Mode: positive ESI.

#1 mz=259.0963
93.0700 (26), 119.0491 (45, C8H7O+), 121.0648 (545, C8H9O+), 122.0680 (21), 125.0210 (23), 137.0598 (133, C8H9O2+), 149.0598 (999, C9H9O2+), 150.0631 (39), 165.0547 (201, C9H9O3+ loss of C6H6O), 165.0912 (26), 195.0990 (72), 213.0911 (70, C14H13O2+ loss of CH2O2), 241.0863 (36), 259.0966 (92, precursor)
Annotation: The ion is C15H15O4+. (p = 1.00). Retention time: 3.0 min.

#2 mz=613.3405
85.0286 (17, C4H5O2+), 113.0227 (7), 121.0648 (39, C8H9O+), 141.0179 (8), 149.0598 (263, C9H9O2+), 159.0285 (5), 165.0544 (54, C9H9O3+), 213.0908 (6), 231.0446 (6), 241.0853 (9), 259.0963 (415, C15H15O4+), 613.3408 (999, precursor)
Annotation: [M+Na]+ of C26H54O14: HO-PEG13-OH, OCCOCCOCCOCCOCCOCCOCCOCCOCCOCCOCCOCCOCCO. Class: Organooxygen compounds. Another ion of the same compound would help confirm this. (p = 0.90). Retention time: 3.0 min.

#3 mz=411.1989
89.0598 (32), 95.0856 (42, C7H11+), 107.0855 (56, C8H11+), 121.1012 (112, C9H13+), 135.1165 (28), 163.0002 (47, C6H4NaO4+), 177.1639 (57, C13H21+), 199.0213 (114, C6H8NaO6+), 217.0320 (40, C6H10NaO7+), 235.1669 (999, C13H24NaO2+), 236.1701 (64), 379.1804 (109), 379.6819 (43), 411.1992 (279, precursor)
Annotation: Ion C19H32NaO8+, likely [M+Na]+ of C19H32O8; structure open. (p = 0.96). Retention time: 3.1 min.

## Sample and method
Sample origin: Mus musculus
MS platform: Q Exactive
Study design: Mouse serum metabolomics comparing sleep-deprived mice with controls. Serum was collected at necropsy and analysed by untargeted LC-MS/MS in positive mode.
Material: serum
Strain: C57BL/6N
Method: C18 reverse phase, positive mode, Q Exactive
Health: healthy
Treatment: control (no sleep deprivation)
Extract: methanol-water (4:1)
Study: ONR Primary - plasma
Accession: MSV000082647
